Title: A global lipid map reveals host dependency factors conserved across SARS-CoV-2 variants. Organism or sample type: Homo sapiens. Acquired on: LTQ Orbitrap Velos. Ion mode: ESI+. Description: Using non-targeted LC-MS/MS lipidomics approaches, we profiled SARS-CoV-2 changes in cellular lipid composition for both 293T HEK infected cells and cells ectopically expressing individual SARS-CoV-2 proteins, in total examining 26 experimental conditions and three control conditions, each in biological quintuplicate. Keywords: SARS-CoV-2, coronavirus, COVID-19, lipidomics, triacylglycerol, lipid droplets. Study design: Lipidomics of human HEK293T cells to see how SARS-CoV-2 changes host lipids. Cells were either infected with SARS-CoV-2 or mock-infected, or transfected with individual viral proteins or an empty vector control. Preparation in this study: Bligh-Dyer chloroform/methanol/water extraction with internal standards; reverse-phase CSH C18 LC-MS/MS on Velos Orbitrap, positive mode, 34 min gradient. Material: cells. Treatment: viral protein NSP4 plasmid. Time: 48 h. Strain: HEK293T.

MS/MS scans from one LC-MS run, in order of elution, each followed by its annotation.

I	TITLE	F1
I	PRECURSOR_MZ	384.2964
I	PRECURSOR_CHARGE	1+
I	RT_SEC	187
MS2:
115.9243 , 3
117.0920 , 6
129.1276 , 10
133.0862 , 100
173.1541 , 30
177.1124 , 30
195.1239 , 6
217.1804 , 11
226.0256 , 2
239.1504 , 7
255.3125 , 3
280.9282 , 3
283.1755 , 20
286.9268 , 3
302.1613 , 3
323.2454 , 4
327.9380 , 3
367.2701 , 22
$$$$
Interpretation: C18H42NO7+; most likely C18H38O7 as [M+NH4]+. No structure assigned. Class: Organooxygen compounds. Confidence 0.99.
Fragment ions: 117.0920 C6H13O2+; 129.1276 C8H17O+; 133.0862 C6H13O3+; 173.1541 C10H21O2+; 177.1124 C8H17O4+; 195.1239 C8H19O5+; 239.1504 C10H23O6+; 283.1755 C12H27O7+; 367.2701 C18H39O7+ (loss of NH3)
Structure candidates for C18H38O7 [M+NH4]+, most likely first: CCCCCCOCCOCCOCCOCCOCCOCCO: 0.43; CCC(C)CCOCCOCCOCCOCCOCCOCCO: 0.08; not listed: 0.49

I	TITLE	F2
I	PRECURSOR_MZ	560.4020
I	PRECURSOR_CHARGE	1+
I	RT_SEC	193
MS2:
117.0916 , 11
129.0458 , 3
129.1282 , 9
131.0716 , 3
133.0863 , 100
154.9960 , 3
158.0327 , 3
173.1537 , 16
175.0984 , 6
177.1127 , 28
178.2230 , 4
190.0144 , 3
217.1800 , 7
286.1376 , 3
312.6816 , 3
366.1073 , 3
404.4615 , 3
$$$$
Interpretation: C26H58NO11+; most likely C26H54O11 as [M+NH4]+. No structure assigned. Class: Organooxygen compounds. Confidence 0.97.
Fragment ions: 117.0916 C6H13O2+; 129.1282 C8H17O+; 133.0863 C6H13O3+; 173.1537 C10H21O2+; 177.1127 C8H17O4+; 217.1800 C12H25O3+
Structure candidates for C26H54O11 [M+NH4]+, most likely first: CCCCCCOCCOCCOCCOCCOCCOCCOCCOCCOCCOCCO: 0.45; CCC(C)CCOCCOCCOCCOCCOCCOCCOCCOCCOCCOCCO (in silico): 0.05; not listed: 0.50

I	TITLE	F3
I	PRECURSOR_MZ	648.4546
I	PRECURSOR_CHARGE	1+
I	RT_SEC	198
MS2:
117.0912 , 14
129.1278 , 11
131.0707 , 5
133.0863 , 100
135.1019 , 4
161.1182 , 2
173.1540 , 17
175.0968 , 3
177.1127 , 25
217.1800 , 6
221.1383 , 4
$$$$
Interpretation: C30H66NO13+; most likely C30H62O13 as [M+NH4]+. No structure assigned. Class: Organooxygen compounds. Confidence 0.96.
Fragment ions: 117.0912 C6H13O2+; 129.1278 C8H17O+; 131.0707 C6H11O3+; 133.0863 C6H13O3+; 173.1540 C10H21O2+; 177.1127 C8H17O4+; 217.1800 C12H25O3+
Structure candidates for C30H62O13 [M+NH4]+, most likely first: CCCCCCOCCOCCOCCOCCOCCOCCOCCOCCOCCOCCOCCOCCO: 0.48; CCC(C)CCOCCOCCOCCOCCOCCOCCOCCOCCOCCOCCOCCOCCO (in silico): 0.03; not listed: 0.49

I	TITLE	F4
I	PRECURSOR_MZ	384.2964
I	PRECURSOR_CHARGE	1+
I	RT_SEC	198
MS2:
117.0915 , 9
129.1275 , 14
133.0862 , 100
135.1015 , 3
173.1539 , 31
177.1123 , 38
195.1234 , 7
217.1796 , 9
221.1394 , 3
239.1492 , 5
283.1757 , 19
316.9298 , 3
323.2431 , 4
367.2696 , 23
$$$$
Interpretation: C18H42NO7+; most likely C18H38O7 as [M+NH4]+. No structure assigned. Class: Organooxygen compounds. Confidence 0.99.
Fragment ions: 117.0915 C6H13O2+; 129.1275 C8H17O+; 133.0862 C6H13O3+; 173.1539 C10H21O2+; 177.1123 C8H17O4+; 195.1234 C8H19O5+; 239.1492 C10H23O6+; 283.1757 C12H27O7+; 367.2696 C18H39O7+ (loss of NH3)
Structure candidates for C18H38O7 [M+NH4]+, most likely first: CCCCCCOCCOCCOCCOCCOCCOCCO: 0.43; CCC(C)CCOCCOCCOCCOCCOCCOCCO: 0.08; not listed: 0.49

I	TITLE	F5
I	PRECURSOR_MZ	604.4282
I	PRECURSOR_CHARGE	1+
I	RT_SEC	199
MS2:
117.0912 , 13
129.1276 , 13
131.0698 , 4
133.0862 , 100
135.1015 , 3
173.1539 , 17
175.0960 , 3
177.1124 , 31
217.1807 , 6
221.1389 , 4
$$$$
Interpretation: C28H62NO12+; most likely C28H58O12 as [M+NH4]+. No structure assigned. Class: Organooxygen compounds. Confidence 0.99.
Fragment ions: 117.0912 C6H13O2+; 129.1276 C8H17O+; 133.0862 C6H13O3+; 173.1539 C10H21O2+; 177.1124 C8H17O4+; 217.1807 C12H25O3+
Structure candidates for C28H58O12 [M+NH4]+, most likely first: CCCCCCOCCOCCOCCOCCOCCOCCOCCOCCOCCOCCOCCO: 0.47; CCC(C)CCOCCOCCOCCOCCOCCOCCOCCOCCOCCOCCOCCO (in silico): 0.05; not listed: 0.48

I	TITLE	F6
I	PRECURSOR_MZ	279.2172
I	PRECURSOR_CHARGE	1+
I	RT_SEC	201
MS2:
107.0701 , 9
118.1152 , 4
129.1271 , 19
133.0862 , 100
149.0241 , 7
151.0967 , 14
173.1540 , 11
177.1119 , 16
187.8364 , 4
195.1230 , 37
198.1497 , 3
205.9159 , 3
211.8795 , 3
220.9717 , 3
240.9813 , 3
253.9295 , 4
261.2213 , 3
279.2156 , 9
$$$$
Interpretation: C14H31O5+; most likely C14H30O5 as [M+H]+. No structure assigned. Class: Organooxygen compounds. Confidence 0.96.
Fragment ions: 107.0701 C4H11O3+; 129.1271 C8H17O+; 133.0862 C6H13O3+; 151.0967 C6H15O4+; 173.1540 C10H21O2+; 177.1119 C8H17O4+; 195.1230 C8H19O5+ (loss of C6H12); 279.2156 C14H31O5+ precursor
Structure candidates for C14H30O5 [M+H]+, most likely first: 2-[2-[2-(2-hexoxyethoxy)ethoxy]ethoxy]ethanol, CCCCCCOCCOCCOCCOCCO (in silico): 0.13; 2-[2-[2-[2-(3-methylpentoxy)ethoxy]ethoxy]ethoxy]ethanol, CCC(C)CCOCCOCCOCCOCCO: 0.06; 2-[2-[2-[2-(4-methylpentoxy)ethoxy]ethoxy]ethoxy]ethanol, CC(C)CCCOCCOCCOCCOCCO: 0.03; not listed: 0.78

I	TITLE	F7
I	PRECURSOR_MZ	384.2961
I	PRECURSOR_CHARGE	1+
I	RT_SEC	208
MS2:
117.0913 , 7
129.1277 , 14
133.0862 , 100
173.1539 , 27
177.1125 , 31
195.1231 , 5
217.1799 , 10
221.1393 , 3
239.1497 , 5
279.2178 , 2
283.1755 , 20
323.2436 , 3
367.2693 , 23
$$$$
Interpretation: C18H42NO7+; most likely C18H38O7 as [M+NH4]+. No structure assigned. Class: Organooxygen compounds. Confidence 0.99.
Fragment ions: 117.0913 C6H13O2+; 129.1277 C8H17O+; 133.0862 C6H13O3+; 173.1539 C10H21O2+; 177.1125 C8H17O4+; 195.1231 C8H19O5+; 239.1497 C10H23O6+; 283.1755 C12H27O7+; 367.2693 C18H39O7+ (loss of NH3)
Structure candidates for C18H38O7 [M+NH4]+, most likely first: CCCCCCOCCOCCOCCOCCOCCOCCO: 0.43; CCC(C)CCOCCOCCOCCOCCOCCOCCO: 0.08; not listed: 0.49

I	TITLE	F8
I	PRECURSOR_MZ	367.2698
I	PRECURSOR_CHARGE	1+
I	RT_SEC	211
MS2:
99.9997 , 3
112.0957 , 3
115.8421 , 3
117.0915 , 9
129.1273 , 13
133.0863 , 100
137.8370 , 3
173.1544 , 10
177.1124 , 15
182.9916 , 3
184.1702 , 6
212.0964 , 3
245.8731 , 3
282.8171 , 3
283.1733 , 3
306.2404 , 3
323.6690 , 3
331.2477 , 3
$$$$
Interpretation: C18H39O7+; most likely C18H38O7 as [M+H]+. No structure assigned. Class: Organooxygen compounds. Confidence 0.97.
Fragment ions: 117.0915 C6H13O2+; 129.1273 C8H17O+; 133.0863 C6H13O3+; 173.1544 C10H21O2+; 177.1124 C8H17O4+
Structure candidates for C18H38O7 [M+H]+, most likely first: CCCCCCOCCOCCOCCOCCOCCOCCO: 0.34; CCC(C)CCOCCOCCOCCOCCOCCOCCO: 0.07; not listed: 0.59

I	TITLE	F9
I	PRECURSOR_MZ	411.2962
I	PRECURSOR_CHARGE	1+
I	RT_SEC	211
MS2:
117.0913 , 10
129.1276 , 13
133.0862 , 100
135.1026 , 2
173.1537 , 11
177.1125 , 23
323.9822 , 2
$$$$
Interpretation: C20H43O8+; most likely C20H42O8 as [M+H]+. No structure assigned. Class: Organooxygen compounds. Confidence 0.99.
Fragment ions: 117.0913 C6H13O2+; 129.1276 C8H17O+; 133.0862 C6H13O3+; 173.1537 C10H21O2+; 177.1125 C8H17O4+
Structure candidates for C20H42O8 [M+H]+, most likely first: CCCCCCOCCOCCOCCOCCOCCOCCOCCO: 0.35; CCC(C)CCOCCOCCOCCOCCOCCOCCOCCO: 0.06; CC(C)(C)CCOCCOCCOCCOCCOCCOCCOCCO: 0.04; not listed: 0.55

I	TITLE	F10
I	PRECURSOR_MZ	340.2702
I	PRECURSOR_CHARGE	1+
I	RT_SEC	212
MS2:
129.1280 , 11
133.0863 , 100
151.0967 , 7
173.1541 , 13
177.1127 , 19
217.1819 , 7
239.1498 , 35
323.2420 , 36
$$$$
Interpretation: C16H38NO6+; most likely C16H34O6 as [M+NH4]+. No structure assigned. Class: Organooxygen compounds. Confidence 0.97.
Fragment ions: 129.1280 C8H17O+; 133.0863 C6H13O3+; 151.0967 C6H15O4+; 173.1541 C10H21O2+; 177.1127 C8H17O4+; 239.1498 C10H23O6+
Structure candidates for C16H34O6 [M+NH4]+, most likely first: 2-[2-[2-[2-(2-hexoxyethoxy)ethoxy]ethoxy]ethoxy]ethanol, CCCCCCOCCOCCOCCOCCOCCO: 0.35; CCC(C)CCOCCOCCOCCOCCOCCO: 0.25; CC(C)CCCOCCOCCOCCOCCOCCO: 0.09; not listed: 0.31

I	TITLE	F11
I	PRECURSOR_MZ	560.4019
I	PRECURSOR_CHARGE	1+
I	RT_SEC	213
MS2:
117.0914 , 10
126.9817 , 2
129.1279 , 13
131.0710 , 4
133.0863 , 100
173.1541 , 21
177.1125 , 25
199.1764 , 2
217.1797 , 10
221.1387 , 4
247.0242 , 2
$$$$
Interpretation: C26H58NO11+; most likely C26H54O11 as [M+NH4]+. No structure assigned. Class: Organooxygen compounds. Confidence 0.99.
Fragment ions: 117.0914 C6H13O2+; 129.1279 C8H17O+; 131.0710 C6H11O3+; 133.0863 C6H13O3+; 173.1541 C10H21O2+; 177.1125 C8H17O4+; 217.1797 C12H25O3+
Structure candidates for C26H54O11 [M+NH4]+, most likely first: CCCCCCOCCOCCOCCOCCOCCOCCOCCOCCOCCOCCO: 0.45; CCC(C)CCOCCOCCOCCOCCOCCOCCOCCOCCOCCOCCO (in silico): 0.05; not listed: 0.50

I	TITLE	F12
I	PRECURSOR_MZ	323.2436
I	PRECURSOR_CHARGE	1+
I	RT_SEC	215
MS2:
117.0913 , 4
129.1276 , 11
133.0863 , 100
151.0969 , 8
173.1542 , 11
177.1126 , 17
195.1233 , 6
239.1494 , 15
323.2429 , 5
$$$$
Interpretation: Ion formula C16H35O6+; adduct and structure open. Class: Organooxygen compounds. Confidence 1.00.
Fragment ions: 117.0913 C6H13O2+; 129.1276 C8H17O+; 133.0863 C6H13O3+; 151.0969 C6H15O4+; 173.1542 C10H21O2+; 177.1126 C8H17O4+; 195.1233 C8H19O5+; 239.1494 C10H23O6+ (loss of C6H12); 323.2429 C16H35O6+ precursor

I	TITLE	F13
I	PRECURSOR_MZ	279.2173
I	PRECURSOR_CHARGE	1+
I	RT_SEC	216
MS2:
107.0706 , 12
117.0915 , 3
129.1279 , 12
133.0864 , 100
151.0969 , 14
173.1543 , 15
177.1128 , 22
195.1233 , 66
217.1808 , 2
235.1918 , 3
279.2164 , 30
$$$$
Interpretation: C14H31O5+; most likely C14H30O5 as [M+H]+. No structure assigned. Class: Organooxygen compounds. Confidence 0.97.
Fragment ions: 107.0706 C4H11O3+; 129.1279 C8H17O+; 133.0864 C6H13O3+; 151.0969 C6H15O4+; 173.1543 C10H21O2+; 177.1128 C8H17O4+; 195.1233 C8H19O5+ (loss of C6H12); 279.2164 C14H31O5+ precursor
Structure candidates for C14H30O5 [M+H]+, most likely first: 2-[2-[2-(2-hexoxyethoxy)ethoxy]ethoxy]ethanol, CCCCCCOCCOCCOCCOCCO (in silico): 0.13; 2-[2-[2-[2-(3-methylpentoxy)ethoxy]ethoxy]ethoxy]ethanol, CCC(C)CCOCCOCCOCCOCCO: 0.06; 2-[2-[2-[2-(4-methylpentoxy)ethoxy]ethoxy]ethoxy]ethanol, CC(C)CCCOCCOCCOCCOCCO: 0.03; not listed: 0.78

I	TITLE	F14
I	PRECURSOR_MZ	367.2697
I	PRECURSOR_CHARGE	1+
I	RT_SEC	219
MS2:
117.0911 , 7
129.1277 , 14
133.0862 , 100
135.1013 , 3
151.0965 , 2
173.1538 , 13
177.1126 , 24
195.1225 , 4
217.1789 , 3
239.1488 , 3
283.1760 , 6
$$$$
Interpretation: C18H39O7+; most likely C18H38O7 as [M+H]+. No structure assigned. Class: Organooxygen compounds. Confidence 0.98.
Fragment ions: 117.0911 C6H13O2+; 129.1277 C8H17O+; 133.0862 C6H13O3+; 173.1538 C10H21O2+; 177.1126 C8H17O4+; 283.1760 C12H27O7+ (loss of C6H12)
Structure candidates for C18H38O7 [M+H]+, most likely first: CCCCCCOCCOCCOCCOCCOCCOCCO: 0.34; CCC(C)CCOCCOCCOCCOCCOCCOCCO: 0.07; not listed: 0.59

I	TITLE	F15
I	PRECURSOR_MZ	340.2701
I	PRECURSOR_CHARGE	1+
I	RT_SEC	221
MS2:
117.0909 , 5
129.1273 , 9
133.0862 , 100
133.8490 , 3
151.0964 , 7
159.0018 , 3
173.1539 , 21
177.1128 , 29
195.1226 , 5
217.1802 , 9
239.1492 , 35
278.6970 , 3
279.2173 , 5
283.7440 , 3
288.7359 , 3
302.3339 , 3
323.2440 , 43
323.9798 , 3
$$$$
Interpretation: C16H38NO6+; most likely C16H34O6 as [M+NH4]+. No structure assigned. Class: Organooxygen compounds. Confidence 0.97.
Fragment ions: 117.0909 C6H13O2+; 129.1273 C8H17O+; 133.0862 C6H13O3+; 151.0964 C6H15O4+; 173.1539 C10H21O2+; 177.1128 C8H17O4+; 195.1226 C8H19O5+; 239.1492 C10H23O6+; 279.2173 C14H31O5+ (loss of C2H7NO); 323.2440 C16H35O6+ (loss of NH3)
Structure candidates for C16H34O6 [M+NH4]+, most likely first: 2-[2-[2-[2-(2-hexoxyethoxy)ethoxy]ethoxy]ethoxy]ethanol, CCCCCCOCCOCCOCCOCCOCCO: 0.35; CCC(C)CCOCCOCCOCCOCCOCCO: 0.25; CC(C)CCCOCCOCCOCCOCCOCCO: 0.09; not listed: 0.31

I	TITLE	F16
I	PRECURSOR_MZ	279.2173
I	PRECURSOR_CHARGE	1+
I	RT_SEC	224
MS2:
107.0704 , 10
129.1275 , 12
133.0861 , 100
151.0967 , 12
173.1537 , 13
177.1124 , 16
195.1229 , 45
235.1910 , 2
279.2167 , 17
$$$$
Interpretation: C14H31O5+; most likely C14H30O5 as [M+H]+. No structure assigned. Confidence 0.97.
Fragment ions: 107.0704 C4H11O3+; 129.1275 C8H17O+; 133.0861 C6H13O3+; 151.0967 C6H15O4+; 173.1537 C10H21O2+; 177.1124 C8H17O4+; 195.1229 C8H19O5+ (loss of C6H12); 279.2167 C14H31O5+ precursor
Structure candidates for C14H30O5 [M+H]+, most likely first: 2-[2-[2-(2-hexoxyethoxy)ethoxy]ethoxy]ethanol, CCCCCCOCCOCCOCCOCCO (in silico): 0.13; 2-[2-[2-[2-(3-methylpentoxy)ethoxy]ethoxy]ethoxy]ethanol, CCC(C)CCOCCOCCOCCOCCO: 0.06; 2-[2-[2-[2-(4-methylpentoxy)ethoxy]ethoxy]ethoxy]ethanol, CC(C)CCCOCCOCCOCCOCCO: 0.03; not listed: 0.78

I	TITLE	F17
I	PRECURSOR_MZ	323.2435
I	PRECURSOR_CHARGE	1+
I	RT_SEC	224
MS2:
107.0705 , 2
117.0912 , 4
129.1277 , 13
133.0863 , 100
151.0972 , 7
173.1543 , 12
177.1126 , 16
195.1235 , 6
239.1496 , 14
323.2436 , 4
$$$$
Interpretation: Ion formula C16H35O6+; adduct and structure open. Confidence 1.00.
Fragment ions: 117.0912 C6H13O2+; 129.1277 C8H17O+; 133.0863 C6H13O3+; 151.0972 C6H15O4+; 173.1543 C10H21O2+; 177.1126 C8H17O4+; 195.1235 C8H19O5+; 239.1496 C10H23O6+ (loss of C6H12); 323.2436 C16H35O6+ precursor

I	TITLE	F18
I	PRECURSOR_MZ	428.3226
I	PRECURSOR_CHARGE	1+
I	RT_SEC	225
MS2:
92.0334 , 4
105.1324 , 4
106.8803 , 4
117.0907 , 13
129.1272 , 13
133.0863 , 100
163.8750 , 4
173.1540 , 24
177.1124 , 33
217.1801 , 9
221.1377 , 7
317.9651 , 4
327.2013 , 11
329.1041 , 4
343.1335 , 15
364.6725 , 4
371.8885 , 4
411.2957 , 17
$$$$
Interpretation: C20H46NO8+; most likely C20H42O8 as [M+NH4]+. No structure assigned. Class: Organooxygen compounds. Confidence 0.98.
Fragment ions: 117.0907 C6H13O2+; 129.1272 C8H17O+; 133.0863 C6H13O3+; 173.1540 C10H21O2+; 177.1124 C8H17O4+; 217.1801 C12H25O3+; 327.2013 C14H31O8+; 411.2957 C20H43O8+ (loss of NH3)
Structure candidates for C20H42O8 [M+NH4]+, most likely first: CCCCCCOCCOCCOCCOCCOCCOCCOCCO: 0.51; CCC(C)CCOCCOCCOCCOCCOCCOCCOCCO: 0.10; CC(C)(C)CCOCCOCCOCCOCCOCCOCCOCCO: 0.06; CCCC(C)COCCOCCOCCOCCOCCOCCOCCO: 0.03; not listed: 0.30

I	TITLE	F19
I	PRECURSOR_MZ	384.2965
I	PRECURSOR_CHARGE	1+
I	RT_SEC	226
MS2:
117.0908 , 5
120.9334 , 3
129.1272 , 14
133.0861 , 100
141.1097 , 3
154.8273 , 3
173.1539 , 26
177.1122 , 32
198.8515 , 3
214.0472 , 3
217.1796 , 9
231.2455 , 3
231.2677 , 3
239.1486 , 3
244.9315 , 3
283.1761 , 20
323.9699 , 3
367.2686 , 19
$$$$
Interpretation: C18H42NO7+; most likely C18H38O7 as [M+NH4]+. No structure assigned. Class: Organooxygen compounds. Confidence 0.99.
Fragment ions: 117.0908 C6H13O2+; 129.1272 C8H17O+; 133.0861 C6H13O3+; 173.1539 C10H21O2+; 177.1122 C8H17O4+; 283.1761 C12H27O7+; 367.2686 C18H39O7+ (loss of NH3)
Structure candidates for C18H38O7 [M+NH4]+, most likely first: CCCCCCOCCOCCOCCOCCOCCOCCO: 0.43; CCC(C)CCOCCOCCOCCOCCOCCOCCO: 0.08; not listed: 0.49

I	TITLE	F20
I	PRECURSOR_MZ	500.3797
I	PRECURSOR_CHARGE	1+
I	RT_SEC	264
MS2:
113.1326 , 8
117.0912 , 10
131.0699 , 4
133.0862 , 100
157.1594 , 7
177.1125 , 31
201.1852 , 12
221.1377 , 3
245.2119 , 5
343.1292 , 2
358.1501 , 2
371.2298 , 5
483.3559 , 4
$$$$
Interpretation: C24H54NO9+; most likely C24H50O9 as [M+NH4]+. No structure assigned. Class: Organooxygen compounds. Confidence 0.99.
Fragment ions: 113.1326 C8H17+; 117.0912 C6H13O2+; 133.0862 C6H13O3+; 157.1594 C10H21O+; 177.1125 C8H17O4+; 201.1852 C12H25O2+; 245.2119 C14H29O3+; 371.2298 C16H35O9+
Structure candidates for C24H50O9 [M+NH4]+, most likely first: CCCCCCCCOCCOCCOCCOCCOCCOCCOCCOCCO: 0.47; CCCCC(CC)COCCOCCOCCOCCOCCOCCOCCOCCO: 0.09; not listed: 0.44

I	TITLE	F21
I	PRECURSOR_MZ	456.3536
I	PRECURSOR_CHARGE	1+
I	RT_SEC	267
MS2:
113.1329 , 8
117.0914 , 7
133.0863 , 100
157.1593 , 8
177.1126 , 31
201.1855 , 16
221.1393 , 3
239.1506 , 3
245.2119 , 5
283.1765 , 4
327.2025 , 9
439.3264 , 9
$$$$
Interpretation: C22H50NO8+; most likely C22H46O8 as [M+NH4]+. No structure assigned. Confidence 1.00.
Fragment ions: 113.1329 C8H17+; 117.0914 C6H13O2+; 133.0863 C6H13O3+; 157.1593 C10H21O+; 177.1126 C8H17O4+; 201.1855 C12H25O2+; 245.2119 C14H29O3+; 283.1765 C12H27O7+; 327.2025 C14H31O8+; 439.3264 C22H47O8+ (loss of NH3)
Structure candidates for C22H46O8 [M+NH4]+, most likely first: CCCCCCCCOCCOCCOCCOCCOCCOCCOCCO: 0.30; CCCCC(CC)COCCOCCOCCOCCOCCOCCOCCO: 0.04; not listed: 0.66

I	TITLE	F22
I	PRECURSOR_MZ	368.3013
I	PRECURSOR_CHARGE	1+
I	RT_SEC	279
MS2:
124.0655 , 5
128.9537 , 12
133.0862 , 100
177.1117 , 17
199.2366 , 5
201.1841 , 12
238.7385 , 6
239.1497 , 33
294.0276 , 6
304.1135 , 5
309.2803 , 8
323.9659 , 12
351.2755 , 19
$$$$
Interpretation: Ion formula C18H42NO6+; adduct and structure open. Another ion of the same compound would help confirm this. Confidence 0.94.
Fragment ions: 133.0862 C6H13O3+; 177.1117 C8H17O4+; 239.1497 C10H23O6+; 351.2755 C18H39O6+ (loss of NH3)

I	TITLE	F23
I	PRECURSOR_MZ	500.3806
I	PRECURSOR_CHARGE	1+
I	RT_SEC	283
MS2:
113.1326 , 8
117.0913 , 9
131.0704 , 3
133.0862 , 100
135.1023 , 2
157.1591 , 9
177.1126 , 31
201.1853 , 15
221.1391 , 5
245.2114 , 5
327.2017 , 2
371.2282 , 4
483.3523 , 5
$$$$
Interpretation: C24H54NO9+; most likely C24H50O9 as [M+NH4]+. No structure assigned. Class: Organooxygen compounds. Confidence 0.99.
Fragment ions: 113.1326 C8H17+; 117.0913 C6H13O2+; 133.0862 C6H13O3+; 157.1591 C10H21O+; 177.1126 C8H17O4+; 201.1853 C12H25O2+; 221.1391 C10H21O5+; 245.2114 C14H29O3+; 371.2282 C16H35O9+; 483.3523 C24H51O9+ (loss of NH3)
Structure candidates for C24H50O9 [M+NH4]+, most likely first: CCCCCCCCOCCOCCOCCOCCOCCOCCOCCOCCO: 0.47; CCCCC(CC)COCCOCCOCCOCCOCCOCCOCCOCCO: 0.09; not listed: 0.44

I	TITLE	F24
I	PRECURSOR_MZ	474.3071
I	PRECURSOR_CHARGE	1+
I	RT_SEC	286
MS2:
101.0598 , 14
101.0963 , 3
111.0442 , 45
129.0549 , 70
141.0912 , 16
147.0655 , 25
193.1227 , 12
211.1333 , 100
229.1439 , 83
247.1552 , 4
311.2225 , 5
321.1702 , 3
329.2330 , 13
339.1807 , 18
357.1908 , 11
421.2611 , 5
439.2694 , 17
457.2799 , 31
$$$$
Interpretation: Ion formula C24H44NO8+; adduct and structure open. Confidence 0.97.
Fragment ions: 101.0598 C5H9O2+; 111.0442 C6H7O2+; 129.0549 C6H9O3+; 141.0912 C8H13O2+; 147.0655 C6H11O4+; 193.1227 C12H17O2+; 211.1333 C12H19O3+; 229.1439 C12H21O4+; 247.1552 C12H23O5+; 311.2225 C18H31O4+; 329.2330 C18H33O5+; 357.1908 C18H29O7+; 439.2694 C24H39O7+ (loss of H2O + NH3); 457.2799 C24H41O8+ (loss of NH3)

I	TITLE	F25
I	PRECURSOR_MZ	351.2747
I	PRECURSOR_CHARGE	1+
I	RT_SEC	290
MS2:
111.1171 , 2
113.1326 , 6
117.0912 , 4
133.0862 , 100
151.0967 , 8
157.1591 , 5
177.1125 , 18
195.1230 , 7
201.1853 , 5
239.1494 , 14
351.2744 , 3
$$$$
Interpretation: Ion formula C18H39O6+; adduct and structure open. Class: Organooxygen compounds. Confidence 1.00.
Fragment ions: 113.1326 C8H17+; 117.0912 C6H13O2+; 133.0862 C6H13O3+; 151.0967 C6H15O4+; 157.1591 C10H21O+; 177.1125 C8H17O4+; 195.1230 C8H19O5+; 201.1853 C12H25O2+; 239.1494 C10H23O6+; 351.2744 C18H39O6+ precursor

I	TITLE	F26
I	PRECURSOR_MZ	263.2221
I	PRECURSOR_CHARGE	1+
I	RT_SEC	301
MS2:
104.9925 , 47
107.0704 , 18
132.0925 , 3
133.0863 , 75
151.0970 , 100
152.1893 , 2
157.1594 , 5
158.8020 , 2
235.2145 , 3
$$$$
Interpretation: C14H31O4+; most likely C14H30O4 as [M+H]+. No structure assigned. Class: Organooxygen compounds. Confidence 0.98.
Fragment ions: 107.0704 C4H11O3+; 151.0970 C6H15O4+; 157.1594 C10H21O+
Structure candidates for C14H30O4 [M+H]+, most likely first: 2-[2-(2-octoxyethoxy)ethoxy]ethanol, CCCCCCCCOCCOCCOCCO: 0.21; not listed: 0.79

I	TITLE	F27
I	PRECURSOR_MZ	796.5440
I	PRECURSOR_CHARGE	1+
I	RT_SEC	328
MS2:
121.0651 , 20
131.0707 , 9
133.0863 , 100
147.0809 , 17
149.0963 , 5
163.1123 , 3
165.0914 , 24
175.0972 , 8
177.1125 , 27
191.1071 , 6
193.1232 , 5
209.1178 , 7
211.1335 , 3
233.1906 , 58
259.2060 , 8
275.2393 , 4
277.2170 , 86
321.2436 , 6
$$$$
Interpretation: C40H78NO14+; most likely C40H74O14 as [M+NH4]+. No structure assigned. Confidence 0.92.
Fragment ions: 121.0651 C8H9O+; 131.0707 C6H11O3+; 133.0863 C6H13O3+; 147.0809 C10H11O+; 149.0963 C10H13O+; 165.0914 C10H13O2+; 175.0972 C8H15O4+; 177.1125 C8H17O4+; 191.1071 C12H15O2+; 193.1232 C12H17O2+; 209.1178 C12H17O3+; 233.1906 C16H25O+; 259.2060 C18H27O+; 277.2170 C18H29O2+; 321.2436 C20H33O3+
Structure candidates for C40H74O14 [M+NH4]+, most likely first: Triton X-100.13, CC(C)(C)CC(C)(C)c1ccc(OCCOCCOCCOCCOCCOCCOCCOCCOCCOCCOCCOCCOCCO)cc1: 0.46; CCCCCCCCc1ccc(OCCOCCOCCOCCOCCOCCOCCOCCOCCOCCOCCOCCOCCO)cc1: 0.13; not listed: 0.41

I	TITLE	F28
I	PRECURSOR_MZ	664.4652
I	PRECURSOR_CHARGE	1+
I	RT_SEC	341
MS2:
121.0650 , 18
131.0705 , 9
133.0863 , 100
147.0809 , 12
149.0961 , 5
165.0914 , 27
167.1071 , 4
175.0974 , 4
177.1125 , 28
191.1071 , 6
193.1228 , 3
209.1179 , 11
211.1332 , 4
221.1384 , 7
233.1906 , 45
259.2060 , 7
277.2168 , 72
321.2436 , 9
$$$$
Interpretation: C34H66NO11+; most likely C34H62O11 as [M+NH4]+. No structure assigned. Class: Benzene and substituted derivatives. Confidence 0.97.
Fragment ions: 121.0650 C8H9O+; 131.0705 C6H11O3+; 133.0863 C6H13O3+; 147.0809 C10H11O+; 149.0961 C10H13O+; 165.0914 C10H13O2+; 167.1071 C10H15O2+; 177.1125 C8H17O4+; 191.1071 C12H15O2+; 209.1179 C12H17O3+; 221.1384 C10H21O5+; 233.1906 C16H25O+; 259.2060 C18H27O+; 277.2168 C18H29O2+; 321.2436 C20H33O3+
Structure candidates for C34H62O11 [M+NH4]+, most likely first: Oxtoxynol-10, CC(C)(C)CC(C)(C)c1ccc(OCCOCCOCCOCCOCCOCCOCCOCCOCCOCCO)cc1: 0.47; CCCCCCCCc1ccc(OCCOCCOCCOCCOCCOCCOCCOCCOCCOCCO)cc1: 0.09; CCCCCC(C)(C)c1ccc(OCCOCCOCCOCCOCCOCCOCCOCCOCCOCCO)cc1: 0.03; not listed: 0.41

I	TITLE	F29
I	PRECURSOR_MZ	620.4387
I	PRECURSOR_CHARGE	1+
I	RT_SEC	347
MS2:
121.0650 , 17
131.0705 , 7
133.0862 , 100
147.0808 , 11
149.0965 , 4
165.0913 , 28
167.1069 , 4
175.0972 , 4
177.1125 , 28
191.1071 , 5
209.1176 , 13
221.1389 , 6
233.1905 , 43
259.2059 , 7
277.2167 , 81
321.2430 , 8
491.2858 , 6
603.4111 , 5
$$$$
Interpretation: C32H62NO10+; most likely C32H58O10 as [M+NH4]+. No structure assigned. Class: Benzene and substituted derivatives. Confidence 1.00.
Fragment ions: 121.0650 C8H9O+; 131.0705 C6H11O3+; 133.0862 C6H13O3+; 147.0808 C10H11O+; 165.0913 C10H13O2+; 175.0972 C8H15O4+; 177.1125 C8H17O4+; 191.1071 C12H15O2+; 209.1176 C12H17O3+; 221.1389 C10H21O5+; 233.1905 C16H25O+; 259.2059 C18H27O+; 277.2167 C18H29O2+; 321.2430 C20H33O3+; 491.2858 C24H43O10+; 603.4111 C32H59O10+ (loss of NH3)
Structure candidates for C32H58O10 [M+NH4]+, most likely first: Igepal CA, CC(C)(C)CC(C)(C)c1ccc(OCCOCCOCCOCCOCCOCCOCCOCCOCCO)cc1: 0.44; CCCCCCCCc1ccc(OCCOCCOCCOCCOCCOCCOCCOCCOCCO)cc1: 0.14; not listed: 0.42
